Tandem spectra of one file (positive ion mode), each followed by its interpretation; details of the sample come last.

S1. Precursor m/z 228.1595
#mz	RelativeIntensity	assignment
81.070	0.139	C6H9+
91.054	0.115	C7H7+
91.891	0.038
95.049	0.040	C6H7O+
95.085	0.051	C7H11+
97.065	0.050	C6H9O+
105.070	0.136	C8H9+
107.086	0.036	C8H11+
109.065	0.036	C7H9O+
119.086	0.134	C9H11+
121.101	0.093	C9H13+
123.117	0.150	C9H15+
133.101	0.071	C10H13+ (C2H9NO3 lost)
147.117	1.000	C11H15+ (CH7NO3 lost)
157.102	0.141	C12H13+ (H9NO3 lost)
165.128	0.439	C11H17O+ (CH5NO2 lost)
175.112	0.258	C12H15O+ (2 H2O + NH3 lost)
193.122	0.213	C12H17O2+ (H2O + NH3 lost)
210.149	0.218
211.133	0.259	C12H19O3+ (NH3 lost)
228.159	0.259	precursor
Interpretation: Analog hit: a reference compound | NC(CCCCCC(=O)O)CCCCC(=O)O | [M+H]+ | delta -18.0106 | -H2O. 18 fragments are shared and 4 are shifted. That gives C12H22NO3+. The scaffold is a hypothesis. It comes off at 5.4 min.

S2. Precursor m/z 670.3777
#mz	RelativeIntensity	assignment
87.044	0.143	C4H7O2+
89.060	1.000	C4H9O2+
107.026	0.818	C4H8ClO+
117.092	0.056	C6H13O2+
133.086	0.649	C6H13O3+
151.052	0.538	C6H12ClO2+
177.112	0.131	C8H17O4+
195.078	0.301	C8H16ClO3+
229.226	0.045
239.106	0.077	C16H15O2+
515.777	0.057
558.211	0.051
601.033	0.051
Interpretation: Likely formula C28H57ClO14 ([M+NH4]+, ion C28H61ClNO14+). Estimated probability 0.97. It comes off at 5.8 min.
Ranked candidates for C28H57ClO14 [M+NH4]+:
OCCOCCOCCOCCOCCOCCOCCOCCOCCOCCOCCOCCOCCOCCCl (0.47)
something else (0.53)

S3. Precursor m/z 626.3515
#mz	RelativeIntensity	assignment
87.044	0.080	C4H7O2+
89.060	1.000	C4H9O2+
107.026	0.691	C4H8ClO+
117.091	0.032
133.086	0.716	C6H13O3+
151.052	0.622	C6H12ClO2+
177.112	0.122	C8H17O4+
195.078	0.318	C8H16ClO3+
221.139	0.033
239.105	0.064	C10H20ClO4+
313.287	0.035
313.329	0.057
313.360	0.049
519.379	0.034
537.398	0.074
555.403	0.054
556.609	0.041
609.328	0.065
Interpretation: Likely formula C26H53ClO13 ([M+NH4]+, ion C26H57ClNO13+). Class: Organooxygen compounds. Estimated probability 0.98. It comes off at 5.7 min.
Ranked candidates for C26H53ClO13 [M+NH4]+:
OCCOCCOCCOCCOCCOCCOCCOCCOCCOCCOCCOCCOCCCl (0.43)
something else (0.57)

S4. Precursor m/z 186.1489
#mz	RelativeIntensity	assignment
79.054	0.049	C6H7+
81.070	0.063	C6H9+
91.054	0.261	C7H7+ (C3H13NO2 lost)
93.070	0.236	C7H9+ (C3H11NO2 lost)
95.049	0.035
95.086	0.812	C7H11+ (C3H9NO2 lost)
98.097	0.060
100.076	0.052
107.086	0.031	C8H11+ (C2H9NO2 lost)
109.065	0.042
109.101	0.798	C8H13+ (C2H7NO2 lost)
111.081	0.032
112.076	0.032
112.112	0.072	C7H14N+ (C3H6O2 lost)
115.123	0.036
119.086	0.501	C9H11+ (CH9NO2 lost)
134.097	0.148
136.112	0.073	C9H14N+ (CH6O2 lost)
137.096	1.000	C9H13O+ (CH7NO lost)
154.123	0.356	C9H16NO+ (CH4O lost)
186.149	0.886	precursor
Interpretation: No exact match. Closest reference: gabapentin, NCC1(CC(=O)O)CCCCC1 ([M+H]+ 172.1332), shifted by +14.0157 (+CH2). (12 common, 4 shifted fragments) Formula C10H19NO2, [M+H]+. The link is tentative. It comes off at 5.6 min.

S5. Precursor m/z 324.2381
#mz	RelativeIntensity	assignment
97.065	0.205	C6H9O+
115.075	1.000	C6H11O2+
117.091	0.152	C6H13O2+
173.117	0.042	C9H17O3+
175.133	0.041	C9H19O3+
Interpretation: Likely formula C15H30O6 ([M+NH4]+, ion C15H34NO6+). Estimated probability 0.99. It comes off at 5.4 min.

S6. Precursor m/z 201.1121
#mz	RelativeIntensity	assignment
86.097	0.038
91.054	0.156	C7H7+
93.070	0.119	C7H9+
95.086	0.224	C7H11+
101.023	0.160	C4H5O3+
109.101	0.173	C8H13+ (C2H4O4 lost)
119.086	0.957	C9H11+ (CH6O4 lost)
128.143	0.121
137.096	1.000	C9H13O+ (CH2O2 + H2O lost)
147.081	0.127	C10H11O+ (3 H2O lost)
155.107	0.081	C9H15O2+ (CH2O2 lost)
165.091	0.134	C10H13O2+ (2 H2O lost)
183.102	0.066	C10H15O3+ (H2O lost)
201.113	0.489	precursor
Interpretation: Composition C10H17O4+; not identified further. Estimated probability 1.00. It comes off at 4.9 min.

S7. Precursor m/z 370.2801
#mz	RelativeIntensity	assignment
80.948	0.040
103.076	0.158	C5H11O2+
115.075	0.132	C6H11O2+
117.091	1.000	C6H13O2+
161.118	0.088	C8H17O3+
175.133	0.380	C9H19O3+
179.127	0.039
219.160	0.050
233.175	0.110
237.170	0.069	C11H25O5+
335.148	0.034
353.254	0.483	C17H37O7+ (NH3 lost)
Interpretation: Likely formula C17H36O7 ([M+NH4]+, ion C17H40NO7+). Estimated probability 0.98. It comes off at 5.5 min.

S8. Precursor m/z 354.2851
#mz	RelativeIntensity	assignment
99.081	0.037
115.076	0.062	C6H11O2+
117.091	1.000	C6H13O2+
167.994	0.073
175.133	0.410	C9H19O3+
187.112	0.189
193.144	0.072	C9H21O4+
233.175	0.072
251.185	0.034
309.228	0.793	C15H33O6+ (C2H7N lost)
Interpretation: Likely formula C17H36O6 ([M+NH4]+, ion C17H40NO6+). Estimated probability 0.97. It comes off at 5.3 min.
Ranked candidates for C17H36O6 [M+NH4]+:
CCOCC(C)OCC(C)OCC(C)OCC(C)OCC(C)O (0.43)
CCOC(C)COC(C)COC(C)COC(C)COC(C)CO (0.11)
CCOCCCOCCCOCCCOCCCOCCCO (in silico) (0.03)
something else (0.43)

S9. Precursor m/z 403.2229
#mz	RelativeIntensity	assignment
102.055	0.478	C4H8NO2+
107.049	0.029	C7H7O+
135.081	0.707	C9H11O+
161.096	0.096	C11H13O+
173.096	0.127	C12H13O+
208.133	0.031	C12H18NO2+
375.229	0.023
385.212	0.029	C22H29N2O4+ (H2O lost)
403.223	1.000	precursor
Interpretation: Likely formula C22H30N2O5 ([M+H]+, ion C22H31N2O5+). Class: Benzene and substituted derivatives. Estimated probability 0.96. It comes off at 5.2 min.
Ranked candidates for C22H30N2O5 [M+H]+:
CC(C)(c1ccc(OCC(O)CN)cc1)c1ccc(OCC(O)CNC=O)cc1 (in silico) (0.12)
something else (0.88)

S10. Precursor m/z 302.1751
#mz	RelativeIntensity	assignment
107.049	0.076	C7H7O+
135.080	1.000	C9H11O+
267.138	0.124	C18H19O2+ (H2O + NH3 lost)
302.175	0.705	precursor
Interpretation: Composition C18H24NO3+; not identified further. Estimated probability 1.00. It comes off at 5.6 min.

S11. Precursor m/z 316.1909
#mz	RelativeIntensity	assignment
80.948	0.023
88.076	0.200	C4H10NO+
107.049	0.039	C7H7O+
121.101	0.016	C9H13+
133.065	0.025	C9H9O+
135.081	0.385	C9H11O+
153.092	0.012
164.108	0.019	C10H14NO+
165.091	0.012
182.118	0.022	C10H16NO2+
221.117	0.012
231.061	0.012
235.133	0.018	C14H19O3+ (C5H7N lost)
253.143	0.014
263.128	0.024
267.139	0.108	C18H19O2+ (CH7NO lost)
281.138	0.024
298.182	0.013
299.151	0.015
313.238	0.017
313.291	0.017
313.323	0.028
316.191	1.000	precursor
Interpretation: Likely formula C19H25NO3 ([M+H]+, ion C19H26NO3+). Estimated probability 0.97. It comes off at 5.8 min.
Ranked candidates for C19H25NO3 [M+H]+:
CNCC(O)COc1ccc(C(C)(C)c2ccc(O)cc2)cc1 (in silico) (0.21)
something else (0.79)

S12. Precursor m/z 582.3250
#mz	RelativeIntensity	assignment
87.044	0.112	C4H7O2+
89.060	1.000	C4H9O2+
107.026	0.725	C4H8ClO+
117.091	0.045	C6H13O2+
133.086	0.593	C6H13O3+
151.052	0.523	C6H12ClO2+
177.113	0.130	C8H17O4+
195.078	0.263	C8H16ClO3+
313.327	0.048
313.359	0.048
565.300	0.050	C24H50ClO12+ (NH3 lost)
582.329	0.045	precursor
Interpretation: Likely formula C24H49ClO12 ([M+NH4]+, ion C24H53ClNO12+). Estimated probability 0.95. It comes off at 5.6 min.
Ranked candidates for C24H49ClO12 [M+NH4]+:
OCCOCCOCCOCCOCCOCCOCCOCCOCCOCCOCCOCCCl (0.47)
something else (0.53)

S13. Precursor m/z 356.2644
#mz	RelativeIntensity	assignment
80.948	0.050
87.044	0.041	C4H7O2+
89.060	0.437	C4H9O2+
90.977	0.040
101.059	0.046	C5H9O2+
103.075	0.130	C5H11O2+
107.070	0.105	C4H11O3+
115.076	0.088	C6H11O2+
117.091	1.000	C6H13O2+
147.101	0.194	C7H15O3+
165.113	0.104	C7H17O4+
175.133	0.315	C9H19O3+
179.803	0.036
193.796	0.034
205.143	0.082
223.155	0.171	C10H23O5+
233.175	0.080
276.797	0.034
281.196	0.069	C13H29O6+ (C3H9NO lost)
313.206	0.054
313.276	0.083
313.310	0.098
339.238	0.495	C16H35O7+ (NH3 lost)
352.379	0.037
Interpretation: Likely formula C16H34O7 ([M+NH4]+, ion C16H38NO7+). Class: Organooxygen compounds. Estimated probability 0.98. It comes off at 5.0 min.
Ranked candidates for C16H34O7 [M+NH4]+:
CC(CO)OCC(C)OCC(C)OCC(C)OCCOCCO (in silico) (0.14)
CC(O)COC(C)COC(C)COC(C)COCCOCCO (0.11)
OCCCOCCCOCCCOCCCOCCOCCO (in silico) (0.03)
something else (0.72)

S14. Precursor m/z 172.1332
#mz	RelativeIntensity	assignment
81.070	0.050	C6H9+ (C3H9NO2 lost)
83.086	0.045	C6H11+ (C3H7NO2 lost)
91.054	0.032
95.086	0.072	C7H11+ (C2H7NO2 lost)
100.112	0.036
101.116	0.039
109.101	1.000	C8H13+ (CH5NO2 lost)
111.080	0.034
119.086	0.071	C9H11+ (2 H2O + NH3 lost)
137.096	0.065	C9H13O+ (H2O + NH3 lost)
155.107	0.187	C9H15O2+ (NH3 lost)
172.134	0.030	precursor
Interpretation: Likely formula C9H14O2 ([M+NH4]+, ion C9H18NO2+). Estimated probability 0.83. It comes off at 5.7 min.

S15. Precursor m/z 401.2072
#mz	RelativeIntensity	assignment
100.039	0.024	C4H6NO2+
135.080	0.151	C9H11O+
145.101	0.016
147.080	0.035	C10H11O+
161.096	0.107	C11H13O+
173.096	0.232	C12H13O+
234.113	0.497	C13H16NO3+
401.207	1.000	precursor
Interpretation: Likely formula C22H28N2O5 ([M+H]+, ion C22H29N2O5+). Estimated probability 0.88. It comes off at 5.8 min.
Ranked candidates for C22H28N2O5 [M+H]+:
CC(Cc1ccc(OCC2CNC(=O)O2)cc1)NCC(O)COc1ccccc1 (in silico) (0.20)
something else (0.80)

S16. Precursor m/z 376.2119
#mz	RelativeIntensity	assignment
89.060	0.084
107.026	0.062
135.081	0.881	C9H11O+
151.052	0.040
161.096	0.028
173.096	0.140	C12H13O+
195.079	0.038
209.117	0.515	C12H17O3+
301.140	0.032
313.314	0.042
376.212	1.000	precursor
Interpretation: Composition C21H30NO5+; not identified further. Estimated probability 1.00. It comes off at 5.2 min.

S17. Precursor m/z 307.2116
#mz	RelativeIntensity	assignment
75.044	0.036
80.948	0.062
85.065	0.032
97.065	0.315	C6H9O+
107.086	0.033
115.075	1.000	C6H11O2+
117.091	0.132	C6H13O2+
149.096	0.034
Interpretation: Likely formula C15H30O6 ([M+H]+, ion C15H31O6+). Estimated probability 0.81. It comes off at 5.4 min.

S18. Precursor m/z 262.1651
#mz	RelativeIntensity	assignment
109.101	0.091	C8H13+
111.044	0.197	C6H7O2+
111.081	0.045	C7H11O+
121.101	0.038
135.117	0.042	C10H15+
145.101	0.037
147.117	0.047	C11H15+
149.096	0.041	C10H13O+
153.128	0.066	C10H17O+
163.112	0.295	C11H15O+ (CH9NO4 lost)
173.096	0.074	C12H13O+ (H11NO4 lost)
181.122	0.429	C11H17O2+ (CH7NO3 lost)
191.107	0.632	C12H15O2+ (H9NO3 lost)
209.117	0.291	C12H17O3+ (2 H2O + NH3 lost)
227.128	1.000	C12H19O4+ (H2O + NH3 lost)
Interpretation: Likely formula C12H20O5 ([M+NH4]+, ion C12H24NO5+). Estimated probability 0.98. It comes off at 5.7 min.
Ranked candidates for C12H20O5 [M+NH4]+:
4-Oxododecanedioic acid, O=C(O)CCCCCCCC(=O)CCC(=O)O (0.30)
6-Oxododecanedioic acid, O=C(O)CCCCCC(=O)CCCCC(=O)O (0.04)
something else (0.66)

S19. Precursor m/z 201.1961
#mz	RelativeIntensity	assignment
80.948	0.063
86.097	0.084	C5H12N+
95.086	0.039	C7H11+
109.101	0.022
119.086	0.025
123.055	0.063
123.081	0.058
128.144	0.261	C8H18N+ (C3H7NO lost)
130.159	0.504	C8H20N+ (C3H5NO lost)
137.096	0.029
172.170	0.190	C10H22NO+ (CH3N lost)
183.102	0.023
183.186	0.039	C11H23N2+ (H2O lost)
184.170	0.679	C11H22NO+ (NH3 lost)
201.196	1.000	precursor
Interpretation: Likely formula C11H24N2O ([M+H]+, ion C11H25N2O+). Class: Carboxylic acids and derivatives. Estimated probability 0.96. It comes off at 5.4 min.
Ranked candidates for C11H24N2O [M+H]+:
3-amino-N-octylpropanamide, CCCCCCCCNC(=O)CCN (0.46)
something else (0.54)

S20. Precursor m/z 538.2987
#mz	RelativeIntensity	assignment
80.948	0.038
87.044	0.058	C4H7O2+
89.060	1.000	C4H9O2+
107.026	0.750	C4H8ClO+
133.086	0.696	C6H13O3+
151.052	0.607	C6H12ClO2+
177.112	0.161	C8H17O4+
195.078	0.312	C8H16ClO3+
221.139	0.048	C10H21O5+
287.187	0.037
299.062	0.042
393.681	0.036
395.181	0.038
521.273	0.082	C22H46ClO11+ (NH3 lost)
Interpretation: Likely formula C22H45ClO11 ([M+NH4]+, ion C22H49ClNO11+). Estimated probability 0.96. It comes off at 5.4 min.
Ranked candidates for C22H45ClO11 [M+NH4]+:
OCCOCCOCCOCCOCCOCCOCCOCCOCCOCCOCCCl (0.46)
something else (0.54)

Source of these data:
Source given for the study: Ocean Environmental Samples
MS platform: Q Exactive
Method: Q Exactive
Title: 220420 EcoHABMBARI0421 EnvMetabOrbi
Tags: Ocean
MassIVE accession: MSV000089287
